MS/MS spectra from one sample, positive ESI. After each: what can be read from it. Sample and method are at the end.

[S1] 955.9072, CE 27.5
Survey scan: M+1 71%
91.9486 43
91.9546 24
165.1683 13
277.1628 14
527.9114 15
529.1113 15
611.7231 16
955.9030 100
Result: No annotation. RT 1390 s.

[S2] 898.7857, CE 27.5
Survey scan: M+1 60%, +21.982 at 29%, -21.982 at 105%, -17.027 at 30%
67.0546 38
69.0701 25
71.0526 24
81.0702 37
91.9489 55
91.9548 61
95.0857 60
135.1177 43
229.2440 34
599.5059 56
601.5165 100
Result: [M+NH4]+ of TG 54:5, C57H100O6 (rule-based lipid annotation). Sum composition; the individual chains are not resolved. RT 1340 s.
Peak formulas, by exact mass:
  m/z 67.0546 C5H7+
  m/z 69.0701 C5H9+
  m/z 81.0702 C6H9+
  m/z 95.0857 C7H11+
  m/z 135.1177 C10H15+
  m/z 599.5059 C39H67O4+
  m/z 601.5165 C39H69O4+

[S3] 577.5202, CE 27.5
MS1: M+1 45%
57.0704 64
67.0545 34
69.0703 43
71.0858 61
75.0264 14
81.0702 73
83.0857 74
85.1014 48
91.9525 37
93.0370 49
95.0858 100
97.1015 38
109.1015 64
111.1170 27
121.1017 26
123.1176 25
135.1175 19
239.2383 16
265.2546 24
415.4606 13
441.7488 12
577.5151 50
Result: Composition C37H69O4+; not identified further. Class: Glycerolipids. Confidence 1.00. RT 1331 s.
Peak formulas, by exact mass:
  m/z 57.0704 C4H9+
  m/z 67.0545 C5H7+
  m/z 69.0703 C5H9+
  m/z 71.0858 C5H11+
  m/z 81.0702 C6H9+
  m/z 83.0857 C6H11+
  m/z 85.1014 C6H13+
  m/z 95.0858 C7H11+
  m/z 97.1015 C7H13+
  m/z 109.1015 C8H13+
  m/z 111.1170 C8H15+
  m/z 121.1017 C9H13+
  m/z 123.1176 C9H15+
  m/z 135.1175 C10H15+
  m/z 239.2383 C16H31O+
  m/z 265.2546 C18H33O+
  m/z 577.5151 precursor

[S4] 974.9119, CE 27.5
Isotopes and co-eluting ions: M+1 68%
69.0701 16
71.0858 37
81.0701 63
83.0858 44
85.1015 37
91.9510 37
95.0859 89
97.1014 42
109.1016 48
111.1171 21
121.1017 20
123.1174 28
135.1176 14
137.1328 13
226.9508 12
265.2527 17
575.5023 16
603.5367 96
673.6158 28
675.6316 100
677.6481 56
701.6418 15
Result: triacylglycerol; TG 59:2; C62H116O6; [M+NH4]+. RT 1328 s.
Peak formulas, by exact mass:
  m/z 69.0701 C5H9+
  m/z 71.0858 C5H11+
  m/z 81.0701 C6H9+
  m/z 83.0858 C6H11+
  m/z 85.1015 C6H13+
  m/z 95.0859 C7H11+
  m/z 97.1014 C7H13+
  m/z 109.1016 C8H13+
  m/z 111.1171 C8H15+
  m/z 121.1017 C9H13+
  m/z 123.1174 C9H15+
  m/z 135.1176 C10H15+
  m/z 137.1328 C10H17+
  m/z 265.2527 C18H33O+
  m/z 575.5023 C37H67O4+
  m/z 603.5367 C39H71O4+
  m/z 673.6158 C44H81O4+
  m/z 675.6316 C44H83O4+
  m/z 677.6481 C44H85O4+
  m/z 701.6418 C46H85O4+

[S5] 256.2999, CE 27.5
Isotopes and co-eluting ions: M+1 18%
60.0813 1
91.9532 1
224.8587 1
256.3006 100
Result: Composition C17H38N+; not identified further. Class: Organonitrogen compounds. Confidence 1.00. RT 1706 s.
Peak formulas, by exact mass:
  m/z 60.0813 C3H10N+
  m/z 256.3006 precursor

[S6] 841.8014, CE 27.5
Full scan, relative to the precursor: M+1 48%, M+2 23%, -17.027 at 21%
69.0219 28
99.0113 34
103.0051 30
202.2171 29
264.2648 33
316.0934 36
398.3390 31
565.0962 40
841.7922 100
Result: No annotation. RT 1348 s.

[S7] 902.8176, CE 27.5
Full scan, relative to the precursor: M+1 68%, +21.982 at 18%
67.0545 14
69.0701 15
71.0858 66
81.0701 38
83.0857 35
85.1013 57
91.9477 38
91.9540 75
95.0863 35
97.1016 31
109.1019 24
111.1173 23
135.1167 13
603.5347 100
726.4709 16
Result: Lipid: TG 54:3 (C57H104O6, [M+NH4]+). RT 1332 s.
Peak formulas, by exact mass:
  m/z 67.0545 C5H7+
  m/z 69.0701 C5H9+
  m/z 71.0858 C5H11+
  m/z 81.0701 C6H9+
  m/z 83.0857 C6H11+
  m/z 85.1013 C6H13+
  m/z 95.0863 C7H11+
  m/z 97.1016 C7H13+
  m/z 109.1019 C8H13+
  m/z 111.1173 C8H15+
  m/z 135.1167 C10H15+
  m/z 603.5347 C39H71O4+

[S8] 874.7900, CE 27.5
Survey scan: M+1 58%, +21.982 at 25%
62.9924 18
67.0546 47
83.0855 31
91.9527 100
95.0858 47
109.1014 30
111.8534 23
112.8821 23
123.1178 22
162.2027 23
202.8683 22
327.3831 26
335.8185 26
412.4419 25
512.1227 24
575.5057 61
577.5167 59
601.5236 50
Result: [M+NH4]+ of TG 52:3, C55H100O6 (rule-based lipid annotation). Sum composition; the individual chains are not resolved. RT 1405 s.
Peak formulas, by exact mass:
  m/z 67.0546 C5H7+
  m/z 83.0855 C6H11+
  m/z 95.0858 C7H11+
  m/z 109.1014 C8H13+
  m/z 123.1178 C9H15+
  m/z 575.5057 C37H67O4+
  m/z 577.5167 C37H69O4+
  m/z 601.5236 C39H69O4+

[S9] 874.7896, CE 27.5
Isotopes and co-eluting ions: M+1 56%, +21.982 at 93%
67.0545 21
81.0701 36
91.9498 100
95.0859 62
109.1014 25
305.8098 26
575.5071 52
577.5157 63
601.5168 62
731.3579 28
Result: triacylglycerol; TG 52:3; C55H100O6; [M+NH4]+. RT 1356 s.
Peak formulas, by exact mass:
  m/z 67.0545 C5H7+
  m/z 81.0701 C6H9+
  m/z 95.0859 C7H11+
  m/z 109.1014 C8H13+
  m/z 575.5071 C37H67O4+
  m/z 601.5168 C39H69O4+

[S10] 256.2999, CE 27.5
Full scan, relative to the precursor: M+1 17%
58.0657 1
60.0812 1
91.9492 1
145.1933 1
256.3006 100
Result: Trimethyltetradecylammonium, CCCCCCCCCCCCCC[N+](C)(C)C or a close isomer (C17H38N, [M]+). Class: Organonitrogen compounds. Confidence 0.92. RT 1607 s.
Peak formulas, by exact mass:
  m/z 58.0657 C3H8N+
  m/z 60.0812 C3H10N+
  m/z 256.3006 precursor
Candidates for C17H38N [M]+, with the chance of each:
  92% Trimethyltetradecylammonium, CCCCCCCCCCCCCC[N+](C)(C)C
  8% something else

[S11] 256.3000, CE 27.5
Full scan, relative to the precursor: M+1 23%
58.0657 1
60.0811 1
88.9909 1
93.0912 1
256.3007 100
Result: Composition C17H38N+; not identified further. Class: Organonitrogen compounds. Confidence 0.95. RT 1581 s.
Peak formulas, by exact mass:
  m/z 58.0657 C3H8N+
  m/z 60.0811 C3H10N+
  m/z 256.3007 precursor
Candidates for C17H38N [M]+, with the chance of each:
  42% Trimethyltetradecylammonium, CCCCCCCCCCCCCC[N+](C)(C)C
  5% trimethyl(tetradecan-5-yl)azanium, CCCCCCCCCC(CCCC)[N+](C)(C)C
  4% trimethyl(tetradecan-7-yl)azanium, CCCCCCCC(CCCCCC)[N+](C)(C)C
  49% something else

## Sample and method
Sample origin: Mus musculus
MS platform: Thermo Q Exactive Orbitrap
Study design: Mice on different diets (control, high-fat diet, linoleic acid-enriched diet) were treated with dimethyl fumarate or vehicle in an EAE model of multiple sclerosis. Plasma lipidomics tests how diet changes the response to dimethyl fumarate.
This injection: material: blood plasma; medium: high-fat diet; treatment: dimethyl fumarate; diet: HFD; sample source: Plasma
Dataset: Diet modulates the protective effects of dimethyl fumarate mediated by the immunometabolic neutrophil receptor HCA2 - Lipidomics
